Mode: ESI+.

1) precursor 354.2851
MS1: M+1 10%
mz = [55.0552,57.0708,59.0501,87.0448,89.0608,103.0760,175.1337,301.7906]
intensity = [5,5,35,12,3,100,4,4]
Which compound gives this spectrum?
Ion C17H40NO6+, likely [M+NH4]+ of C17H36O6; structure open. Likely class: Organooxygen compounds. Confidence 0.95. Eluted at 7.4 min. Energy setting: 40.
Possible structures for C17H36O6 [M+NH4]+ (probability): 38% CCCCOCCOCCOCOCCOCCOCCCC; 62% none of these
Fragment ions: 175.1337 = C9H19O3+ loss of C8H21NO3; 103.0760 = C5H11O2+; 87.0448 = C4H7O2+; 59.0501 = C3H7O+; 57.0708 = C4H9+; 55.0552 = C4H7+

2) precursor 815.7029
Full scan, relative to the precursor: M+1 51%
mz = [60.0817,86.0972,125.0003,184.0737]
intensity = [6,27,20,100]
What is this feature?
SM 42:1;O2, C47H95N2O6P, [M+H]+; sphingomyelin by its class-specific fragments. Eluted at 7.4 min. Energy setting: 40.
Fragment ions: 184.0737 = C5H15NO4P+; 125.0003 = C2H6O4P+; 86.0972 = C5H12N+; 60.0817 = C3H10N+

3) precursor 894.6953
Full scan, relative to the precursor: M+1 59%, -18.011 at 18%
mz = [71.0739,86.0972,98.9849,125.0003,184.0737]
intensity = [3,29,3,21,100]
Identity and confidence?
[M+H]+ of PC 44:4, C52H96NO8P (rule-based lipid annotation). Eluted at 7.4 min. Energy setting: 40.
Fragment ions: 184.0737 = C5H15NO4P+; 125.0003 = C2H6O4P+; 86.0972 = C5H12N+

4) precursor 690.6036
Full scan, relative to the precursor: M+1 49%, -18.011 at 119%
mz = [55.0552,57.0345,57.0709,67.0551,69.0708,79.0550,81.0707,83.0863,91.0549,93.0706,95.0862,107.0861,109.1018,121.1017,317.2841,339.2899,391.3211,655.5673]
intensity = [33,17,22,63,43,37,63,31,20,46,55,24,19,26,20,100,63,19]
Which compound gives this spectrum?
DG 18:1_22:3, C43H76O5, [M+NH4]+; diacylglycerol by its class-specific fragments. Double-bond positions are not determined. Eluted at 7.4 min. Energy setting: 40.
Fragment ions: 121.1017 = C9H13+; 109.1018 = C8H13+; 107.0861 = C8H11+; 95.0862 = C7H11+; 93.0706 = C7H9+; 91.0549 = C7H7+; 83.0863 = C6H11+; 81.0707 = C6H9+; 79.0550 = C6H7+; 69.0708 = C5H9+; 67.0551 = C5H7+; 57.0709 = C4H9+; 57.0345 = C3H5O+; 55.0552 = C4H7+

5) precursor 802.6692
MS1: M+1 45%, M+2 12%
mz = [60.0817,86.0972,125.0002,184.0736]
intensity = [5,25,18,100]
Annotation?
ether phosphatidylcholine; PC O-38:1; C46H92NO7P; [M+H]+. Eluted at 7.4 min. Energy setting: 40.
Fragment ions: 184.0736 = C5H15NO4P+; 125.0002 = C2H6O4P+; 86.0972 = C5H12N+; 60.0817 = C3H10N+

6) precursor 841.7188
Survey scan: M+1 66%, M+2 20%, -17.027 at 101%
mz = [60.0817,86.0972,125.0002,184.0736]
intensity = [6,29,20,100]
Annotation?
Lipid: SM 44:2;O2 (C49H97N2O6P, [M+H]+). Eluted at 7.4 min. Energy setting: 40.
Fragment ions: 184.0736 = C5H15NO4P+; 125.0002 = C2H6O4P+; 86.0972 = C5H12N+; 60.0817 = C3H10N+

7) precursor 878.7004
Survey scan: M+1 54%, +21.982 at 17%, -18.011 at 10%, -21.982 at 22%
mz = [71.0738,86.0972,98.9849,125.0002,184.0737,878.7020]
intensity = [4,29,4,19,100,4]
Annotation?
Lipid: PC O-44:5 (C52H96NO7P, [M+H]+). Only the total of carbons and double bonds is known. Eluted at 7.4 min. Energy setting: 40.
Fragment ions: 878.7020 = C52H97NO7P+ (precursor); 184.0737 = C5H15NO4P+; 125.0002 = C2H6O4P+; 86.0972 = C5H12N+

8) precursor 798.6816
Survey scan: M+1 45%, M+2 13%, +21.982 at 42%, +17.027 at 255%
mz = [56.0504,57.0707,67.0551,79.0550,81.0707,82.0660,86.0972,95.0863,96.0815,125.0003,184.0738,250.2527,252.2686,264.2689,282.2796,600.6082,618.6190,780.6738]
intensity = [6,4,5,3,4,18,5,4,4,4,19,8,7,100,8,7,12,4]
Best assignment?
HexCer 18:1;O2/23:0, C47H91NO8, [M+H]+; hexosylceramide by its class-specific fragments. Double-bond positions are not determined. Eluted at 7.4 min. Energy setting: 40.
Fragment ions: 82.0660 = C5H8N+; 81.0707 = C6H9+; 67.0551 = C5H7+; 56.0504 = C3H6N+

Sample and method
Organism: Homo sapiens; Rickettsia parkeri
MS platform: Thermo Q Exactive HF hybrid Orbitrap
Study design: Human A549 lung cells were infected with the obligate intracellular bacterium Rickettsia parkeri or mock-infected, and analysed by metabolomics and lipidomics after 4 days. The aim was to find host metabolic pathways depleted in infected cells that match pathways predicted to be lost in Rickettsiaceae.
Run details: material: A549 cells; treatment: Rickettsia parkeri infection; strain: A549; time: 4 days
Project: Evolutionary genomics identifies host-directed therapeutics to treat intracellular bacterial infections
